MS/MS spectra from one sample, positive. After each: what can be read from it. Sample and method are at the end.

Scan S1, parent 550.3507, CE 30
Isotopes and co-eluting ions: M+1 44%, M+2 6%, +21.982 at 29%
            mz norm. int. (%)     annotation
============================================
        54.897              4
        56.892              4
        57.071              5        C4H9+
        58.977              4
        69.071              6        C5H9+
        71.086             10       C5H11+
        83.086              7       C6H11+
        95.086              6       C7H11+
        97.066              9       C6H9O+
        97.102              7       C7H13+
       109.102              5       C8H13+
       111.118              8       C8H15+
       121.102              8       C9H13+
       239.096              7
       350.343              6    C23H44NO+
       383.369              5
       409.332            100    C25H45O4+
       410.334             43
       464.371              6
Assignment: Ion formula C27H53NO8P+; adduct and structure open. Likely class: Glycerophospholipids. Estimated probability 0.96. tR 22.0 min.

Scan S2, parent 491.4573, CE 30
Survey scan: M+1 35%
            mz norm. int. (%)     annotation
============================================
       109.102              5       C8H13+
       154.123            100     C9H16NO+
       155.126             10
       171.150             69    C9H19N2O+
       172.153              7
Assignment: Ion formula C31H59N2O2+; adduct and structure open. Estimated probability 0.98. tR 24.6 min.

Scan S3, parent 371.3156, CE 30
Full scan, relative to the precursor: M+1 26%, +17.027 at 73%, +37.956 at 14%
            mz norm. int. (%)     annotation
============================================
        57.071             23        C4H9+
        71.086             37       C5H11+
        73.047             14
        91.058             17
       101.060             68      C5H9O2+
       111.045             66      C6H7O2+
       129.055            100      C6H9O3+
       147.065            100     C6H11O4+
       171.102             23
       184.970             13
       189.112              9
       248.903             11
       285.011             12
Assignment: [M+H]+ of C22H42O4. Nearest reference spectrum Di(2-ethylhexyl) adipate, C(C)CCC(CC)COC(=O)CCCCC(=O)OCC(CC)CCCC; the fit is partial, so an isomer is as likely. Belongs to Lipids and lipid-like molecules > Fatty Acyls. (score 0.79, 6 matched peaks). tR 23.3 min.

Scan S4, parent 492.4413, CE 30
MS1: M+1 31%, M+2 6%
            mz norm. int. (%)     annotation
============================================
        56.050              3
       109.102              9       C8H13+
       154.123             61     C9H16NO+
       155.127              6
       172.134            100    C9H18NO2+
       173.137             11
       457.407              7 C31H53O2+ (H2O + NH3 lost)
       474.433              9 C31H56NO2+ (H2O lost)
       475.434              4
       492.443             17 C31H58NO3+ precursor
Assignment: Ion formula probably C31H58NO3+. Estimated probability 0.87. tR 26.3 min.

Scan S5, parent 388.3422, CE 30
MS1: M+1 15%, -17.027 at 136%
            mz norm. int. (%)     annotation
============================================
        50.058              5
        57.071             14        C4H9+
        58.015              5
        71.086             21       C5H11+
        77.891              5
        83.049              7       C5H7O+
        98.985              6
       101.060             31      C5H9O2+
       111.045             41      C6H7O2+
       129.055             92      C6H9O3+
       147.066            100     C6H11O4+
       171.102             20     C9H15O3+
       324.891              8
       338.909              7
       355.073              8
Assignment: Ion formula C22H46NO4+; adduct and structure open. Likely class: Fatty Acyls. Estimated probability 1.00. tR 23.3 min.

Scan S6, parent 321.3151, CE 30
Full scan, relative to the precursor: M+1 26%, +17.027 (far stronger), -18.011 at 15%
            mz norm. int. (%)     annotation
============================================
        57.071             14        C4H9+
        67.055             17        C5H7+
        69.071             56        C5H9+
        71.086              9       C5H11+
        81.071             28        C6H9+
        83.086             40       C6H11+
        90.977             22
        95.086             28       C7H11+
        97.102             39       C7H13+
       109.102             28       C8H13+
       111.118            100       C8H15+
       112.121             28
       121.102             14       C9H13+
       122.925             10
       123.117             14       C9H15+
       129.128             18      C8H17O+
       135.117             15      C10H15+
       149.024             27
       149.133             12      C11H17+
       199.170             11
       303.306             23 C22H39+ (H2O lost)
       321.316             67 C22H41O+ precursor
Assignment: Ion formula C22H41O+; adduct and structure open. May be an in-source fragment. Estimated probability 0.99. tR 25.9 min.

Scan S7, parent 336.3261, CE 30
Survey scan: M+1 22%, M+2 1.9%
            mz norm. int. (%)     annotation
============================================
        57.071             25        C4H9+
        67.055             38        C5H7+
        69.071             67        C5H9+
        71.086             19       C5H11+
        81.071             82        C6H9+
        83.086             75       C6H11+
        93.071             18        C7H9+
        95.086            100       C7H11+
        97.102             62       C7H13+
       109.102             76       C8H13+
       111.081             19      C7H11O+
       111.117             27       C8H15+
       114.092             23     C6H12NO+
       121.102             36       C9H13+
       123.117             39       C9H15+
       128.108             19     C7H14NO+
       133.102             18      C10H13+
       135.117             30      C10H15+
       137.133             19      C10H17+
       301.289             27 C22H37+ (H2O + NH3 lost)
       319.299             71
       320.304             26
Assignment: Ion C22H42NO+, likely [M+H]+ of C22H41NO; structure open. Estimated probability 0.92. tR 23.1 min.

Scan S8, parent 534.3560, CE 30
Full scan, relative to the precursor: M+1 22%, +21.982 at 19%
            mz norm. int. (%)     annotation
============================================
        69.071             33        C5H9+
        89.060             90
        89.970             28
       100.982             39
       129.134             34
       133.087             77
       192.983             32
       323.105             38
       340.707             38
       393.336            100    C25H45O3+
Assignment: [M+H]+ of LPE 22:2, C27H52NO7P (rule-based lipid annotation). tR 21.2 min.

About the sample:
Organism listed for the study: Reticulitermes speratus
Instrument: Q Exactive
Sample metadata: tissue: Soldier midgut content; isolate: SMC_MT548; organism: Reticulitermes speratus
